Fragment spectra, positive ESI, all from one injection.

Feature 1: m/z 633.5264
83.086|63[C6H11+] 97.101|145[C7H13+] 109.101|92[C8H13+] 111.117|119[C8H15+] 123.117|87[C9H15+] 125.132|64[C9H17+] 133.101|70[C10H13+] 137.133|74[C10H17+] 141.127|164[C9H17O+] 147.116|65[C11H15+] 151.111|85[C10H15O+] 155.106|79[C9H15O2+] 155.143|248[C10H19O+] 161.132|96[C12H17+] 165.127|105[C11H17O+] 175.148|74[C13H19+] 179.142|102[C12H19O+] 193.158|77[C13H21O+] 235.241|74[C17H31+] 245.225|315[C18H29+] 253.252|182[C17H33O+] 263.236|422[C18H31O+] 264.238|84 279.231|77[C18H31O2+] 281.246|999[C18H33O2+] 282.249|220 299.257|673[C18H35O3+] 300.260|150
-> The ion is C36H73O8+. Class: Fatty Acyls. (p = 0.99). tR 371 s.

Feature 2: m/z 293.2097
67.054|21 81.033|57[C5H5O+] 93.072|73[C7H9+] 95.048|101[C6H7O+ loss of C12H22O2] 95.085|48[C7H11+ loss of C11H18O3] 96.051|30 109.065|21 121.063|30 123.080|24 129.070|21 131.083|27 149.094|27 151.111|999[C10H15O+ loss of C8H14O2] 152.114|55 159.114|28 165.126|52 167.106|22 177.126|61[C12H17O+ loss of C6H12O2] 179.000|20 191.144|27 193.156|22 251.123|24 293.208|132
-> The ion is C18H29O3+. (p = 1.00). tR 374 s.

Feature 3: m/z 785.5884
149.060|56[C9H9O2+] 149.134|27 175.150|22 195.138|34 215.180|26 247.169|34 275.198|27 299.254|22 321.260|43[C24H33+] 337.105|231 338.107|45 339.266|75[C24H35O+] 340.277|22 355.262|65[C24H35O2+] 356.264|24 357.278|999[C24H37O2+] 358.281|218 359.284|30 376.292|20 450.258|23 469.291|21 471.218|40 473.235|74 745.353|37 746.359|67 747.371|23 783.445|31
-> The ion is C48H81O8+. (p = 0.99). tR 359 s.
Structure candidates for C24H40O4 [2M+H]+, most likely first: Deoxycholic acid, CC(CCC(=O)O)C1CCC2C3CCC4CC(O)CCC4(C)C3CC(O)C12C, p=30% | something else, p=70%

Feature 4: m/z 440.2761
109.102|44[C8H13+] 111.080|45[C7H11O+] 123.118|53[C9H15+] 139.112|43[C9H15O+] 149.062|82[C9H9O2+] 150.127|41[C10H16N+] 155.014|61 180.100|181 189.162|38 266.206|44 268.264|59[C17H34NO+ loss of C3H9O6P] 274.151|36 299.257|596[C18H35O3+ loss of C2H8NO4P] 300.260|151 319.194|53 337.204|108 355.215|552 356.212|121 362.242|36 373.225|999 374.226|141 391.233|203 394.274|134[C19H41NO5P+ loss of CH2O2] 395.267|64 422.272|44 437.275|57 437.331|43 438.278|58
-> Level 3: LPE 15:0 | C20H42NO7P | [M+H]+. tR 363 s.

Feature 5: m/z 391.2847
95.086|81[C7H11+] 107.086|77[C8H11+] 109.102|66[C8H13+] 119.085|77[C9H11+] 131.086|71[C10H11+] 133.102|98[C10H13+] 145.102|573[C11H13+] 147.117|155[C11H15+] 149.133|216[C11H17+] 157.101|69[C12H13+] 159.117|99[C12H15+] 161.132|105[C12H17+] 173.132|78[C13H17+] 185.133|71[C14H17+] 187.149|73[C14H19+] 199.148|241[C15H19+ loss of C9H20O4] 201.164|191[C15H21+ loss of C9H18O4] 213.165|169[C16H21+ loss of C8H18O4] 215.180|257[C16H23+ loss of C8H16O4] 227.180|126[C17H23+ loss of C7H16O4] 245.155|87[C16H21O2+ loss of C8H18O2] 309.258|999[C23H33+ loss of CH6O4] 310.262|248 319.243|92[C24H31+ loss of H8O4] 337.253|258[C24H33O+ loss of 3 H2O] 355.264|552[C24H35O2+ loss of 2 H2O] 356.266|144 373.272|80[C24H37O3+ loss of H2O]
-> [M+H]+ of 12-Ketolithocholic acid (C24H38O4); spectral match. CC(CCC(=O)O)C1CCC2C3CCC4CC(O)CCC4(C)C3CC(=O)C12C. tR 337 s.

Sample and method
Organism: Homo sapiens
Mass spectrometer: maXis
Material: rectal swab
Treatment: before probiotic supplement
Method: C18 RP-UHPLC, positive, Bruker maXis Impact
Clinical group: pregnant
Dataset: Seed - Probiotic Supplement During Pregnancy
